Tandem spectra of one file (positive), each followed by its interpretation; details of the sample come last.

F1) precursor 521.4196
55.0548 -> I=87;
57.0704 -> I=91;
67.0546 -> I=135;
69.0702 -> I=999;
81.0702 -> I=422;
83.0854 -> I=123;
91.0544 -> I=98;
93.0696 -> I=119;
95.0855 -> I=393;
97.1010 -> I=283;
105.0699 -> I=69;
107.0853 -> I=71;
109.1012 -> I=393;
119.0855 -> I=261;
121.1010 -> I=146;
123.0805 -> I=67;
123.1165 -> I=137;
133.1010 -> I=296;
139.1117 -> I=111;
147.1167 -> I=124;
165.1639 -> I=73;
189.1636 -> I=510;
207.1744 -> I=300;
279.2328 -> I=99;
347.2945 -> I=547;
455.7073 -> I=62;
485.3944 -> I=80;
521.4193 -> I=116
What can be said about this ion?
Composition C32H57O5+; not identified further. It comes off at 7.3 min.
Fragment ions: 521.4193 = precursor; 347.2945 = C23H39O2+; 207.1744 = C14H23O+; 189.1636 = C14H21+; 165.1639 = C12H21+; 147.1167 = C11H15+; 139.1117 = C9H15O+; 133.1010 = C10H13+; 123.1165 = C9H15+; 123.0805 = C8H11O+; 121.1010 = C9H13+; 119.0855 = C9H11+; 109.1012 = C8H13+; 107.0853 = C8H11+; 105.0699 = C8H9+; 97.1010 = C7H13+; 95.0855 = C7H11+; 93.0696 = C7H9+; 91.0544 = C7H7+; 83.0854 = C6H11+; 81.0702 = C6H9+; 69.0702 = C5H9+; 67.0546 = C5H7+; 57.0704 = C4H9+; 55.0548 = C4H7+

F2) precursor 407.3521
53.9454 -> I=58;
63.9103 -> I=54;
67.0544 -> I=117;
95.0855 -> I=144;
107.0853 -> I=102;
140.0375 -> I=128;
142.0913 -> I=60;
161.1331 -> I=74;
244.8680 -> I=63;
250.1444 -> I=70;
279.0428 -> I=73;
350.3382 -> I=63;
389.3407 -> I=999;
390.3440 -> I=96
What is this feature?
Composition C26H47O3+; not identified further. It comes off at 7.5 min.
Fragment ions: 389.3407 = C26H45O2+; 161.1331 = C12H17+; 107.0853 = C8H11+; 95.0855 = C7H11+; 67.0544 = C5H7+
Structure candidates for C26H46O3 [M+H]+, most likely first: 15-(3,4-dimethyl-5-pentylfuran-2-yl)-pentadecanoic acid, CCCCCc1oc(CCCCCCCCCCCCCCC(=O)O)c(C)c1C 0.10; CC(C)CC(CC(C)C)C(=O)C1C2CCC(O2)C1C(=O)C(CC(C)C)CC(C)C 0.03; not listed 0.87

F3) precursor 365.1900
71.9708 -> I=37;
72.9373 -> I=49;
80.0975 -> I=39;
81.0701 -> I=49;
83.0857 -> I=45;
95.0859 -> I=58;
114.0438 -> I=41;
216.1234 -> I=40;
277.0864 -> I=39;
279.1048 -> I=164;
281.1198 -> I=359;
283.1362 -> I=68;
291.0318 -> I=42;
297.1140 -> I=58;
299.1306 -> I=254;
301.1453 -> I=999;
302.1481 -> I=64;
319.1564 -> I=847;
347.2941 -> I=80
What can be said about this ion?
Unknown. It comes off at 7.5 min.

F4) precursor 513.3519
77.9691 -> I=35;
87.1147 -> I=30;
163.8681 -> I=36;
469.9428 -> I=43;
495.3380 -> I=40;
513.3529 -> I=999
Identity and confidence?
Not annotated. It comes off at 8.2 min.

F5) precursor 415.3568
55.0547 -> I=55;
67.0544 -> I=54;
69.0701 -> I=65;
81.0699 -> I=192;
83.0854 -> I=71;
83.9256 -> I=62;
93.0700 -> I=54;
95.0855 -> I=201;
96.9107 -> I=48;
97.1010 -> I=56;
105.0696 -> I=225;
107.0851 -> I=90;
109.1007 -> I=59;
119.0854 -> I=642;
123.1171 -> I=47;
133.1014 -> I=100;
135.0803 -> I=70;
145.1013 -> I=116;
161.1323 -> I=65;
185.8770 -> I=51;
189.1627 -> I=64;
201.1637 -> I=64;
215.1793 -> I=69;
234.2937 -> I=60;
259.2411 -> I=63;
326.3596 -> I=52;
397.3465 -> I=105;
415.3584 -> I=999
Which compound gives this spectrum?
Composition C28H47O2+; not identified further. It comes off at 8.2 min.
Fragment ions: 415.3584 = precursor; 397.3465 = C28H45O+; 259.2411 = C19H31+; 215.1793 = C16H23+; 201.1637 = C15H21+; 189.1627 = C14H21+; 161.1323 = C12H17+; 145.1013 = C11H13+; 135.0803 = C9H11O+; 133.1014 = C10H13+; 123.1171 = C9H15+; 119.0854 = C9H11+; 109.1007 = C8H13+; 107.0851 = C8H11+; 105.0696 = C8H9+; 97.1010 = C7H13+; 95.0855 = C7H11+; 93.0700 = C7H9+; 83.0854 = C6H11+; 81.0699 = C6H9+; 69.0701 = C5H9+; 67.0544 = C5H7+; 55.0547 = C4H7+

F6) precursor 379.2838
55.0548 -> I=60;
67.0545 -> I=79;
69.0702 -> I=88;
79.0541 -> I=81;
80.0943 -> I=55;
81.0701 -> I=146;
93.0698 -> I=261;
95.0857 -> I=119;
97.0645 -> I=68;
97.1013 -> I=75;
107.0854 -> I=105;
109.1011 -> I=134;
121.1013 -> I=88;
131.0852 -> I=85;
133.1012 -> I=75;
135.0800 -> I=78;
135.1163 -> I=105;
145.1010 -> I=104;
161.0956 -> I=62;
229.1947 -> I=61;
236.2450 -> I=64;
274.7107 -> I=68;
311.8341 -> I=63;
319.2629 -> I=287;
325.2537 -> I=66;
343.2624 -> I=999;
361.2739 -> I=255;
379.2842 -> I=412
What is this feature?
Composition C23H39O4+; not identified further. It comes off at 8.3 min.
Fragment ions: 379.2842 = precursor; 361.2739 = C23H37O3+; 343.2624 = C23H35O2+; 319.2629 = C21H35O2+; 229.1947 = C17H25+; 161.0956 = C11H13O+; 145.1010 = C11H13+; 135.1163 = C10H15+; 135.0800 = C9H11O+; 133.1012 = C10H13+; 131.0852 = C10H11+; 121.1013 = C9H13+; 109.1011 = C8H13+; 107.0854 = C8H11+; 97.1013 = C7H13+; 97.0645 = C6H9O+; 95.0857 = C7H11+; 93.0698 = C7H9+; 81.0701 = C6H9+; 79.0541 = C6H7+; 69.0702 = C5H9+; 67.0545 = C5H7+; 55.0548 = C4H7+

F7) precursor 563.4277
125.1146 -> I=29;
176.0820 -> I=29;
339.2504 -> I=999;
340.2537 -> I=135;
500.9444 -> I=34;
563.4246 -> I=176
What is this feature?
No confident match or formula. It comes off at 8.4 min.

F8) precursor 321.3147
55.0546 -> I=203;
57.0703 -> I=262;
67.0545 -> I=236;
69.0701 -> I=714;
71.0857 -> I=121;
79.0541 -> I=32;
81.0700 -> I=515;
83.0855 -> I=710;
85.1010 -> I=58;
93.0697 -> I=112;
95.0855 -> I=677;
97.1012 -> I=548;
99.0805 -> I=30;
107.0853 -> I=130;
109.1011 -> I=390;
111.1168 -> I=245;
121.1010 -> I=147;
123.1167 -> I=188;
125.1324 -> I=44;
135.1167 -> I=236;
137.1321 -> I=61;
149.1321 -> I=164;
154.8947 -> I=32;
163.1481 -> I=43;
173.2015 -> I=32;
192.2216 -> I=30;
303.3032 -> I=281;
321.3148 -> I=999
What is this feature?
Composition C22H41O+; not identified further. Likely class: Fatty Acyls. It comes off at 9.0 min.
Fragment ions: 321.3148 = precursor; 163.1481 = C12H19+; 149.1321 = C11H17+; 137.1321 = C10H17+; 135.1167 = C10H15+; 125.1324 = C9H17+; 123.1167 = C9H15+; 121.1010 = C9H13+; 111.1168 = C8H15+; 109.1011 = C8H13+; 107.0853 = C8H11+; 99.0805 = C6H11O+; 97.1012 = C7H13+; 95.0855 = C7H11+; 93.0697 = C7H9+; 85.1010 = C6H13+; 83.0855 = C6H11+; 81.0700 = C6H9+; 79.0541 = C6H7+; 71.0857 = C5H11+; 69.0701 = C5H9+; 67.0545 = C5H7+; 57.0703 = C4H9+; 55.0546 = C4H7+

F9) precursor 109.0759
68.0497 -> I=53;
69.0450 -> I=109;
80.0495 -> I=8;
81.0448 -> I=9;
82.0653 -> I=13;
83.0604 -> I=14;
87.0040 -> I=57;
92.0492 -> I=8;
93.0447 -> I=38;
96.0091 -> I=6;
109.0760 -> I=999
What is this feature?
Composition C6H9N2+; not identified further. It comes off at 11.8 min.
Fragment ions: 109.0760 = precursor; 93.0447 = C5H5N2+; 92.0492 = C6H6N+; 83.0604 = C4H7N2+; 82.0653 = C5H8N+; 81.0448 = C4H5N2+; 80.0495 = C5H6N+; 69.0450 = C3H5N2+; 68.0497 = C4H6N+

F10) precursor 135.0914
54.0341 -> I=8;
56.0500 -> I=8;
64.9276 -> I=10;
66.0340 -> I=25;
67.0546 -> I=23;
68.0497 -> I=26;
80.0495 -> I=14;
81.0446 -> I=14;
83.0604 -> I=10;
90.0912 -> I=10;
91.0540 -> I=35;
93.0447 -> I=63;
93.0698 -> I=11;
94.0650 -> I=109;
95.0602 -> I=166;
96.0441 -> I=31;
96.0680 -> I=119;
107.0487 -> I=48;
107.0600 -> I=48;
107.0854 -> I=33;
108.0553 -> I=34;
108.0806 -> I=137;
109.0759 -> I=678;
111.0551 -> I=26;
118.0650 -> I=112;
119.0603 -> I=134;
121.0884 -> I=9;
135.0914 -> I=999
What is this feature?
Composition C8H11N2+; not identified further. It comes off at 11.8 min.
Fragment ions: 135.0914 = precursor; 119.0603 = C7H7N2+; 118.0650 = C8H8N+; 109.0759 = C6H9N2+; 108.0806 = C7H10N+; 107.0600 = C6H7N2+; 95.0602 = C5H7N2+; 94.0650 = C6H8N+; 93.0447 = C5H5N2+; 91.0540 = C7H7+

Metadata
Organism: Homo sapiens
MS platform: Q Exactive
Study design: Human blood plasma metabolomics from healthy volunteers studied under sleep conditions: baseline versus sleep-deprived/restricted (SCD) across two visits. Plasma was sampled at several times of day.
Material: blood plasma
Method: C18 positive mode Q Exactive
Sampling clock time: 5:20
Extract: methanol-water (4:1)
Time: Visit1
Clinical group: sleep deprivation
Dataset: ONR Primary - Human-Plasma
